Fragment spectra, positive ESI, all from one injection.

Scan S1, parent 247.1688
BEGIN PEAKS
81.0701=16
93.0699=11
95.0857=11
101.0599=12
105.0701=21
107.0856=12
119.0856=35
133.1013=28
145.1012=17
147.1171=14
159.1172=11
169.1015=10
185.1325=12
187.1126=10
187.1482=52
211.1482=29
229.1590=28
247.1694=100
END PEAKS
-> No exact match. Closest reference: 7-methylidene-10-oxo-4-propan-2-ylundec-5-enoic acid, C=C(C=CC(CCC(=O)O)C(C)C)CCC(C)=O ([M+H-H2O]+ 235.1693), shifted by +12.0000 (+C). That gives C16H23O2+. Treat the relationship as a lead only. Observed at 5.7 min.

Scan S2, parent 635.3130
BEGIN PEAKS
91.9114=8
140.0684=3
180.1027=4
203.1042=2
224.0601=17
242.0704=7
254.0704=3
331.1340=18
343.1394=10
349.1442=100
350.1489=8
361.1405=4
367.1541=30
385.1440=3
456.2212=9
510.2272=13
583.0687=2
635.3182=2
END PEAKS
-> No confident match or formula. Observed at 5.2 min.

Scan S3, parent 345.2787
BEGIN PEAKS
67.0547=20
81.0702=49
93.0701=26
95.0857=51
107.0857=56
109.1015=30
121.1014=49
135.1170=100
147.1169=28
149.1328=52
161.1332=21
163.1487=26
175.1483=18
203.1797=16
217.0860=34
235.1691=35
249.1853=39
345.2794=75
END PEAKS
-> Ion formula C23H37O2+; adduct and structure open. Estimated probability 0.99. Observed at 4.6 min.
Ranked candidates: CC(CCC(=O)O)C1CCC2C1CCC1C2CCC2CC(O)CCC21C as [M+H-H2O]+ 13%; CC(CCC(=O)O)C1CCC2C3CCC4CC(O)CCC4C3CCC12C as [M+H-H2O]+ 9%; Cardanolide, CC12CCCCC1CCC1C2CCC2(C)C(C3COC(=O)C3)CCC12 as [M+H]+ 3%; something else 75%

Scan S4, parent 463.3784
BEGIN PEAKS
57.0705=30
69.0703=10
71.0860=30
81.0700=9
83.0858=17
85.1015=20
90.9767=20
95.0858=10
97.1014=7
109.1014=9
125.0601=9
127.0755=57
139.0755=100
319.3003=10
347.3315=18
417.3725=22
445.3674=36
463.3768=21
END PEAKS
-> Ion formula C29H51O4+; adduct and structure open. Estimated probability 0.98. Observed at 9.2 min.

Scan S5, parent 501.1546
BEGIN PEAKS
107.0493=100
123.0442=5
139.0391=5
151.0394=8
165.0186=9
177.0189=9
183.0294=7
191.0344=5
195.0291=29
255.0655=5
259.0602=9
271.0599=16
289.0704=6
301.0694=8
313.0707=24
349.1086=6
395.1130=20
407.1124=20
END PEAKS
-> C29H25O8+; most likely C29H24O8 as [M+H]+. No structure assigned. Class: Diarylheptanoids. Estimated probability 0.97. Observed at 5.3 min.
Ranked candidates for C29H24O8 [M+H]+: gericudranin D, O=C1c2c(O)c(Cc3ccc(O)cc3)c(O)c(Cc3ccc(O)cc3)c2OC(c2ccc(O)cc2)C1O 14%; something else 86%

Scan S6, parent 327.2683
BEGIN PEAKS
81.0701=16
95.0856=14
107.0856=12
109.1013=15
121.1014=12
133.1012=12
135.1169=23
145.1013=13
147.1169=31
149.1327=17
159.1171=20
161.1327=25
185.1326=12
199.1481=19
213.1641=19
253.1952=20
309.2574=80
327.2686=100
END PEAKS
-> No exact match. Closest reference: Lithocholic acid, CC(CCC(=O)O)C1CCC2C3CCC4CC(O)CCC4(C)C3CCC12C ([M+H-2H2O]+ 341.2839), shifted by -14.0157 (-CH2). Ion formula C23H35O+. The link is tentative. Observed at 4.5 min.

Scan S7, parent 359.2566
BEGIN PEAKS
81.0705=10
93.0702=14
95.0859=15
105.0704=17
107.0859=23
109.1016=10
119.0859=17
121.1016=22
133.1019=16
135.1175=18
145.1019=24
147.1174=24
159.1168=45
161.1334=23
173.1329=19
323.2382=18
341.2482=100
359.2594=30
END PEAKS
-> Level 3: related to the [M+H]+ ion of 9-acetyl-17-hydroxy-10,14-dimethyl-20-oxahexacyclo[11.9.0.0<2,10>.0<4,9>.0<14, 19>.0<19,21>]docosane, CC(=O)C12CCCCC1CC1C3CC4OC45CC(O)CCC5(C)C3CCC12C, with -C2H4 (-28.0313 Da). That gives C23H34O3 ([M+H]+). The formula is firmer than the structure. Observed at 4.1 min.

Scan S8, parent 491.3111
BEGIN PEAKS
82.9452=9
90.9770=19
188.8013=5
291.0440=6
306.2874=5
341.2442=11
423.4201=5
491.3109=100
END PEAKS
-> Unknown. Observed at 8.2 min.

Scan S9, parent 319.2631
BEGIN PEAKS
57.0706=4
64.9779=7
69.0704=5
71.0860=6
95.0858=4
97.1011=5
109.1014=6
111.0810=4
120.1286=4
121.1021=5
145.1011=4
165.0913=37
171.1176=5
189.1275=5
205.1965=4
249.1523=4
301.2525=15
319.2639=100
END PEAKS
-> Ion formula C21H35O2+; adduct and structure open. Estimated probability 0.98. Observed at 7.8 min.

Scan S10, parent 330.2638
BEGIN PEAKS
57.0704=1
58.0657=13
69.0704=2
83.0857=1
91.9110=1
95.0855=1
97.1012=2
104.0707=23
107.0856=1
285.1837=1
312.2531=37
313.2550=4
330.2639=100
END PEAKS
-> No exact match. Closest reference: 3-hydroxytetradecanoyl leucine, CCCCCCCCCCCC(O)CC(=O)NC(CC(C)C)C(=O)O ([M+H]+ 358.2952), shifted by -28.0313 (-C2H4). So [M+H]+ of C18H35NO4. The link is tentative. Observed at 4.2 min.

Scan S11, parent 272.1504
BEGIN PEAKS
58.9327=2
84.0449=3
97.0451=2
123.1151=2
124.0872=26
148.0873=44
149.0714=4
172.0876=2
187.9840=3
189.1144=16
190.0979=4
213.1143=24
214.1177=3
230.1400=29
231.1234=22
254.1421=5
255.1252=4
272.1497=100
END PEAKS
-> Ion formula C14H18N5O+; adduct and structure open. This ion alone may not settle the call. Estimated probability 0.95. Observed at 11.8 min.

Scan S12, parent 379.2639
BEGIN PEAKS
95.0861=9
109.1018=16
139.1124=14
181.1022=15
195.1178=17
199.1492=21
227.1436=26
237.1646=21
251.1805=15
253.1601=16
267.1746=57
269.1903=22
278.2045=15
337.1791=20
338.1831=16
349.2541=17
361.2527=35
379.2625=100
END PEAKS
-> Formula only (level 4): ion C26H35O2+; adduct uncertain. Observed at 4.6 min.

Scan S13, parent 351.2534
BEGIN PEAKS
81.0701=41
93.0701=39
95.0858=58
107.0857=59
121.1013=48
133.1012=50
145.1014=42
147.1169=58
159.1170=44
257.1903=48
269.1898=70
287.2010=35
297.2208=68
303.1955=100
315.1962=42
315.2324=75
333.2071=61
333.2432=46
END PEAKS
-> Tentative composition C21H35O4+. Estimated probability 0.57. Observed at 4.0 min.

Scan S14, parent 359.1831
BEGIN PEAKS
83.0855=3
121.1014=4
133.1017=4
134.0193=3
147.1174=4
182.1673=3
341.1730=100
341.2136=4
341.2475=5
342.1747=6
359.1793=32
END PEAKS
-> C19H28NaO5+; most likely C19H28O5 as [M+Na]+. No structure assigned. Estimated probability 0.91. Observed at 4.7 min.

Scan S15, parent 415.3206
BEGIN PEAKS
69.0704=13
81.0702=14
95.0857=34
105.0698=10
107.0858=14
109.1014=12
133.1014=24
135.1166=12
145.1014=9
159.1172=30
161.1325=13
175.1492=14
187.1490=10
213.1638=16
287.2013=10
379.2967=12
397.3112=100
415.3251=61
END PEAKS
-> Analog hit: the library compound | CCOC(=O)CCC(C)C1CCC2C3CCC4CC(O)CCC4(C)C3CC(O)C12C | [M+H-H2O]+ | delta +12.0000 | +C. That gives C27H43O3+. The scaffold is a hypothesis. Observed at 5.5 min.

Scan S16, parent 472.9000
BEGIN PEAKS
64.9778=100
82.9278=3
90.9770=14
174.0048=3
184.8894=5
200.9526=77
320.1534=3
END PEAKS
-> Not annotated. Observed at 8.6 min.

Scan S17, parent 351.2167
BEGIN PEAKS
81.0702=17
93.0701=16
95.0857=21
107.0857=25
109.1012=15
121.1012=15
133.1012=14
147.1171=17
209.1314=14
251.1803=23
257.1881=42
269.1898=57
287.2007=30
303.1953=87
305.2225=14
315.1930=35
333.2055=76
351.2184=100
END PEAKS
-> Ion formula C20H31O5+; adduct and structure open. Estimated probability 1.00. Observed at 4.0 min.

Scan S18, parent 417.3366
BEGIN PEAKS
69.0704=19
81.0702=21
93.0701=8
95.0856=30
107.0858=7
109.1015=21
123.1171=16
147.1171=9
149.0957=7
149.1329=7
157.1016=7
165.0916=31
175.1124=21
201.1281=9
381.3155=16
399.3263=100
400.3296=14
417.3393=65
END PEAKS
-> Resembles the [M+H-H2O]+ spectrum of cholestan-6-oxo-3,5-diol (LMST01010126) (CC(C)CCCC(C)C1CCC2C3CC(=O)C4(O)CC(O)CCC4(C)C3CCC12C, m/z 401.3414); the precursor differs by +O. That gives C27H45O3+. Treat the relationship as a lead only. Observed at 6.0 min.

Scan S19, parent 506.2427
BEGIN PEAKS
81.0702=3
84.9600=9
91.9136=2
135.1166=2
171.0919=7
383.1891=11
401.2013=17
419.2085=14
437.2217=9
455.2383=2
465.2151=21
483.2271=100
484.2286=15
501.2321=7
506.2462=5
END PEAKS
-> Not annotated. Observed at 4.0 min.

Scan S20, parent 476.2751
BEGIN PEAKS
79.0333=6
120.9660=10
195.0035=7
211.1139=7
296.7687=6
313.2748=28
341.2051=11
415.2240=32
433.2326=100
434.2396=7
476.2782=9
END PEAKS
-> Lipid LPE 16:0 (C21H44NO7P, [M+Na]+), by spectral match. Observed at 6.2 min.

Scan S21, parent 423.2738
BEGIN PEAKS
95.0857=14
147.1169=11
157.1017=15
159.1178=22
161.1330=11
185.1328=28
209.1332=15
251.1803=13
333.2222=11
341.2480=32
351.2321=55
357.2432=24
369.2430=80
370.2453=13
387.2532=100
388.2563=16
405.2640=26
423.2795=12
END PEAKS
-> Level 3: related to the [M+H]+ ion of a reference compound, CC(CCC(=O)O)C1CCC2C3C(=O)C(O)C4CC(O)CCC4(C)C3CCC12C, with +O (+15.9949 Da). Ion C24H39O6+, neutral C24H38O6. The formula is firmer than the structure. Observed at 4.1 min.

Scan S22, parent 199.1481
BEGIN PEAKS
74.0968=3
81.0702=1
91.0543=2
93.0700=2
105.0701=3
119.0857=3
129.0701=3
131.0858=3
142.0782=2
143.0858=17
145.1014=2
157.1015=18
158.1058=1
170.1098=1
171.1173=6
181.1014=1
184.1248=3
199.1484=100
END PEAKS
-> Ion formula C15H19+; adduct and structure open. May be an in-source fragment. Estimated probability 1.00. Observed at 4.5 min.

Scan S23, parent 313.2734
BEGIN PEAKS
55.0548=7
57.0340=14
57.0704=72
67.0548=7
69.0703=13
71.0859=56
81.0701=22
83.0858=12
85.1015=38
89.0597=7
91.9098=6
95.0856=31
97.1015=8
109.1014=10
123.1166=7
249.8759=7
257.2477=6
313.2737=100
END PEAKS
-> Ion formula C19H37O3+; adduct and structure open. Class: Glycerolipids. Estimated probability 1.00. Observed at 6.7 min.

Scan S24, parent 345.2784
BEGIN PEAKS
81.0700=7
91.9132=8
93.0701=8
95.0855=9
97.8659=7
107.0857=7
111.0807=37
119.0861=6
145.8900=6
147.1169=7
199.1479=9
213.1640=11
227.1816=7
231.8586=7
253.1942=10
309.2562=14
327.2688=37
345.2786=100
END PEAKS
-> Ion formula C23H37O2+; adduct and structure open. Estimated probability 0.95. Observed at 5.4 min.
Ranked candidates for C23H36O2 [M+H]+: Dimepregnen, CC(=O)C1C(C)CC2C3CC(C)C4=CC(O)CCC4(C)C3CCC21C 22%; CC12CCC(O)CC1CCC1C2CCC23CCCC4(CO4)C2CCC13 16%; C=CC1(O)CCC2(C)C(CCC3C2CCC2(C)C(C(C)=O)CCC32)C1 9%; something else 53%

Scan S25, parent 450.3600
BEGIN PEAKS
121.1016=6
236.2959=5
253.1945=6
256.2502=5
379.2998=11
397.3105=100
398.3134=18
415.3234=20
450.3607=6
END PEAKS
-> C27H48NO4+; most likely C27H44O4 as [M+NH4]+. No structure assigned. Class: Steroids and steroid derivatives. Estimated probability 0.97. Observed at 6.8 min.
Ranked candidates for C27H44O4 [M+NH4]+: 3beta,7alpha-Dihydroxy-5-cholestenoate, CC(CCCC(C)C1CCC2C3C(O)C=C4CC(O)CCC4(C)C3CCC12C)C(=O)O 24%; CC12CCC3C(C(CCCCCCCC(=O)O)CC4CC(=O)CCC43C)C1CCC2O 5%; something else 71%

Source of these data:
Source: Rattus norvegicus
Instrument: Q Exactive
Preparation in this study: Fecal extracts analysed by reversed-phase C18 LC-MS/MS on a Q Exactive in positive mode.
Sample metadata: treatment: prebiotic diet; setting: normal light-dark cycle; material: feces
Project: ONR Primary - Rat - fecal
